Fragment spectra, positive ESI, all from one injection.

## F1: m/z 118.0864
58.066 (7, C3H8N+ loss of C2H4O2), 59.074 (5), 73.099 (1), 78.998 (1), 90.091 (1, C4H12NO+ loss of CO), 91.004 (1), 118.087 (100, C5H12NO2+ precursor)
Assignment: The ion is C5H12NO2+. Likely class: Carboxylic acids and derivatives. (p = 0.99). tR 11.3 min. CE 35.

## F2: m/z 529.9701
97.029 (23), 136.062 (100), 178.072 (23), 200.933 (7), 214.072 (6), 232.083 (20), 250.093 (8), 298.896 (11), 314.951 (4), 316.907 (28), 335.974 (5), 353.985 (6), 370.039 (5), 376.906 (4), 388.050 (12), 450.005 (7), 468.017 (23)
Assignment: Unassigned. tR 9.7 min. CE 35.

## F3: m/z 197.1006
82.038 (8), 114.051 (4), 135.053 (4, C5H8N2NaO+ loss of CH6N2O), 137.069 (69, C5H10N2NaO+ loss of CH4N2O), 138.053 (85, C5H9NNaO2+ loss of CH5N3), 140.969 (4), 162.064 (28), 163.048 (5), 171.109 (7), 179.090 (100, C6H12N4NaO+ loss of H2O), 180.074 (55, C6H11N3NaO2+ loss of NH3), 187.104 (5), 189.119 (6), 197.101 (22, C6H14N4NaO2+ precursor)
Assignment: [M+Na]+ of Arginine (C6H14N4O2); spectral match. N=C(N)NCCCC(N)C(=O)O. (Organic acids and derivatives / Carboxylic acids and derivatives). tR 12.1 min. CE 35.

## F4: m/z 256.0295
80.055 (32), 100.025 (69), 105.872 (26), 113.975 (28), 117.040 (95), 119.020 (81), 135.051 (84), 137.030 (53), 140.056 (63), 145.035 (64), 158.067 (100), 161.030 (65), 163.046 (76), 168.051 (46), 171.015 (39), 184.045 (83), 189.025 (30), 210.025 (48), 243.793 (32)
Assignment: No annotation. tR 11.1 min. CE 35.

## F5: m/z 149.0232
58.034 (2), 58.083 (2), 121.029 (17, C7H5O2+ loss of CO), 133.017 (3), 149.023 (100, C8H5O3+ precursor)
Assignment: The ion is C8H5O3+. (p = 0.92). tR 11.1 min. CE 35.

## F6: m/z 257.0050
85.029 (15, C4H5O2+), 95.013 (27, C5H3O2+), 97.029 (13, C5H5O2+), 98.985 (100, H4O4P+), 102.970 (8), 113.024 (24, C5H5O3+), 129.019 (22, C5H5O4+), 141.019 (22, C6H5O4+), 164.995 (10, C4H6O5P+ loss of C2H4O4), 208.985 (46, C5H6O7P+ loss of CH4O2), 215.128 (11), 220.985 (11, C6H6O7P+ loss of 2 H2O), 238.995 (18, C6H8O8P+ loss of H2O)
Assignment: Likely formula C6H9O9P ([M+H]+, ion C6H10O9P+). (p = 0.82). tR 10.5 min. CE 35.
Possible structures (probability): Ascorbic acid 2-phosphate, O=C1OC(C(O)CO)C(O)=C1OP(=O)(O)O as [M+H]+: 46%; O=C1OC(C(O)CO)C(OP(=O)(O)O)=C1O as [M+H]+: 9%; 4,5,6-trihydroxy-2-oxo-3-phosphonooxyhexanoic acid, O=C(O)C(=O)C(OP(=O)(O)O)C(O)C(O)CO as [M+H-H2O]+: 4%; none of these: 41%

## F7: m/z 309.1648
76.022 (5), 81.034 (26, C5H5O+), 82.066 (9, C5H8N+), 84.081 (100, C5H10N+), 86.097 (5, C5H12N+), 96.045 (14, C5H6NO+), 98.061 (5, C5H8NO+), 110.061 (15, C6H8NO+), 111.044 (5, C6H7O2+), 112.869 (4), 128.071 (92, C6H10NO2+), 130.050 (7), 130.086 (56, C6H12NO2+), 147.114 (10, C6H15N2O2+), 194.118 (5, C11H16NO2+), 208.061 (7), 208.098 (4, C11H14NO3+), 212.128 (6, C11H18NO3+ loss of CH7NO4), 225.124 (93, C11H17N2O3+ loss of CH8O4), 255.136 (5, C12H19N2O4+ loss of 3 H2O), 273.146 (17, C12H21N2O5+ loss of 2 H2O), 274.130 (5)
Assignment: Level 3: C12H24N2O7 | [M+H]+ | fructosyl-lysine or isomer | C(N)(CCCCNCC(=O)C(O)C(O)C(O)CO)C(=O)O. (Organic acids and derivatives / Carboxylic acids and derivatives). tR 10.1 min. CE 35.

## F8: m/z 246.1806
58.066 (10, C3H8N+), 58.913 (3), 100.076 (100, C5H10NO+), 117.102 (24, C5H13N2O+), 118.087 (9, C5H12NO2+), 128.071 (4), 187.110 (4, C8H15N2O3+ loss of C3H9N), 246.181 (63, C11H24N3O3+ precursor)
Assignment: The ion is C11H24N3O3+. Likely class: Carboxylic acids and derivatives. (p = 1.00). tR 11.8 min. CE 35.
Possible structures for C11H24N3O3 [M]+ (probability): C[N+](C)(C)CC(=O)NCCCCC(N)C(=O)O: 22%; C[N+](C)(C)CC(=O)NC(CCCCN)C(=O)O (in silico): 12%; none of these: 66%

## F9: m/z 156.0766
92.014 (4), 95.061 (18, C5H7N2+ loss of CH3NO2), 108.899 (4), 110.072 (100, C5H8N3+ loss of CH2O2), 112.088 (4, C5H10N3+ loss of CO2), 132.966 (6), 156.076 (19, C6H10N3O2+ precursor)
Assignment: Likely formula C6H9N3O2 ([M+H]+, ion C6H10N3O2+). Likely class: Carboxylic acids and derivatives. (p = 0.77). tR 11.9 min. CE 35.
Possible structures for C6H9N3O2 [M+H]+ (probability): histidine, NC(Cc1c[nH]cn1)C(=O)O: 46%; 3-Imidazolyl-alanine, NC(Cc1ncc[nH]1)C(=O)O: 4%; none of these: 50%

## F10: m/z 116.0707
70.066 (100, C4H8N+ loss of CH2O2), 116.071 (33, C5H10NO2+ precursor)
Assignment: The ion is C5H10NO2+. Likely class: Carboxylic acids and derivatives. Possibly formed in the source. (p = 1.00). tR 12.0 min. CE 35.

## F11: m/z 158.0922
70.066 (21, C4H8N+ loss of C2H4N2O2), 112.087 (32, C5H10N3+ loss of CH2O2), 113.071 (1, C5H9N2O+ loss of CH3NO), 115.087 (2, C5H11N2O+ loss of HNCO), 116.071 (11, C5H10NO2+ loss of CH2N2), 141.066 (3, C6H9N2O2+ loss of NH3), 158.092 (100, C6H12N3O2+ precursor)
Assignment: The ion is C6H12N3O2+. Likely class: Carboxylic acids and derivatives. (p = 1.00). tR 12.1 min. CE 35.

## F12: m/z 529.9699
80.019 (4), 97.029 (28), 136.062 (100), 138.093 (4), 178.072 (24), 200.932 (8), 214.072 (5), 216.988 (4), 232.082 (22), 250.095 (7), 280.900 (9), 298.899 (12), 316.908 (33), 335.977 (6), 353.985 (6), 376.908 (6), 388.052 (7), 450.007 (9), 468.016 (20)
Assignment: Unassigned. tR 10.1 min. CE 35.

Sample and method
Species: Homo sapiens
Mass spectrometer: Thermo Q Exactive Orbitrap
Preparation in this study: Cells rinsed in ice-cold ammonium acetate, extracted with 80% methanol, dried, resuspended in water/acetonitrile; ZIC-pHILIC HILIC column, Q-Exactive, polarity switching, MS1 resolution 70,000.
Material: primary NK cells from blood
Time: day 3
Treatment: IL-2 and IL-15 stimulation
Title: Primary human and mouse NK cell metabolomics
